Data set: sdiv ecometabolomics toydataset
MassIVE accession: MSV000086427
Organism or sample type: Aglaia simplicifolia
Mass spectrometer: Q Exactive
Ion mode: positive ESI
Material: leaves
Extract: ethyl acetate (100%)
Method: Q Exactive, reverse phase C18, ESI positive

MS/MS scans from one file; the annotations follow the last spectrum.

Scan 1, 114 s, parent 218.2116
218.2112,"1.000" = precursor;
200.2009,"0.081" = C12H26NO+ (loss of H2O);
157.1698,"0.046";
106.0867,"0.092";
102.0919,"0.048";
88.0763,"0.104";
86.0971,"0.228";
71.0861,"0.029" = C5H11+;
70.0659,"0.072";
57.0707,"0.034" = C4H9+
Scan 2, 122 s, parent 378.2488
213.1484,"0.745" = C12H21O3+;
195.1376,"1.000" = C12H19O2+;
137.0961,"0.788" = C9H13O+;
109.1015,"0.565" = C8H13+;
107.0860,"0.541" = C8H11+;
93.0705,"0.835" = C7H9+;
91.0549,"0.505" = C7H7+;
81.0706,"0.984" = C6H9+;
79.0550,"0.533" = C6H7+;
67.0551,"0.969" = C5H7+
Scan 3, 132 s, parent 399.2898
399.2904,"1.000" = precursor;
381.2774,"0.154";
363.2685,"0.080" = C26H35O+ (loss of 2 H2O);
273.2215,"0.347" = C19H29O+;
255.2110,"0.154" = C19H27+;
227.1429,"0.123" = C16H19O+;
159.1177,"0.090" = C12H15+;
121.1012,"0.509" = C9H13+;
107.0857,"0.114" = C8H11+;
81.0703,"0.088" = C6H9+
Scan 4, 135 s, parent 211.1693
193.1588,"0.208" = C13H21O+ (loss of H2O);
175.1481,"0.248" = C13H19+ (loss of 2 H2O);
137.0961,"0.186" = C9H13O+ (loss of C4H10O);
135.1169,"0.723" = C10H15+ (loss of C3H8O2);
133.1013,"0.199";
119.0858,"0.204";
109.1016,"1.000" = C8H13+;
107.0860,"0.190" = C8H11+;
95.0861,"0.333" = C7H11+;
81.0706,"0.181" = C6H9+
Scan 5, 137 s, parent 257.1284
257.1281,"1.000" = precursor;
242.1049,"0.388" = C14H14N2O2+•;
241.0970,"0.130" = C14H13N2O2+ (loss of CH4);
229.1333,"0.638" = C14H17N2O+ (loss of CO);
229.0983,"0.250" = C13H13N2O2+ (loss of C2H4);
228.0889,"0.298";
212.1072,"0.181" = C14H14NO+ (loss of CH3NO);
201.1388,"0.095" = C13H17N2+ (loss of C2O2);
200.0943,"0.100" = C12H12N2O+•;
184.1121,"0.099" = C13H14N+ (loss of C2H3NO2)
Scan 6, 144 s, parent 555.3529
537.3425,"0.813" = C30H49O8+ (loss of H2O);
519.3317,"1.000" = C30H47O7+ (loss of 2 H2O);
501.3204,"0.365" = C30H45O6+ (loss of 3 H2O);
483.3092,"0.185";
411.2539,"0.200";
395.2595,"0.209";
191.1063,"0.231" = C12H15O2+;
179.1064,"0.165" = C11H15O2+;
161.0960,"0.184" = C11H13O+;
133.1013,"0.211"
Scan 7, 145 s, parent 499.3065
499.3063,"1.000" = precursor;
481.2950,"0.531" = C30H41O5+ (loss of H2O);
463.2832,"0.228";
173.0964,"0.149" = C12H13O+;
157.1014,"0.179" = C12H13+;
145.1012,"0.147" = C11H13+;
133.1011,"0.190";
119.0862,"0.155" = C9H11+;
109.0652,"0.377" = C7H9O+;
107.0860,"0.194" = C8H11+
Scan 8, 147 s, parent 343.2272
343.2271,"1.000" = precursor;
325.2168,"0.246" = C22H29O2+ (loss of H2O);
287.1640,"0.120" = C18H23O3+ (loss of C4H8);
285.1855,"0.121" = C19H25O2+ (loss of C3H6O);
283.1697,"0.196" = C19H23O2+ (loss of C3H8O);
265.1591,"0.129" = C19H21O+ (loss of C3H10O2);
241.1589,"0.116" = C17H21O+;
223.1484,"0.140" = C17H19+;
193.0499,"0.128";
173.0964,"0.158" = C12H13O+

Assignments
1 (218.2116): The ion is C12H28NO2+.
2 (378.2488): Ion C18H36NO7+, likely [M+NH4]+ of C18H32O7; structure open.
3 (399.2898): The ion is C26H39O3+.
4 (211.1693): Level 3: related to the [M+H-H2O]+ ion of 12-Hydroxy lauric acid, O=C(O)CCCCCCCCCCCO, with +C (+12.0000 Da). Ion formula C13H23O2+. Treat the relationship as a lead only.
5 (257.1284): The ion is C15H17N2O2+.
6 (555.3529): The ion is C30H51O9+.
7 (499.3065): The ion is C30H43O6+.
8 (343.2272): The ion is C22H31O3+.
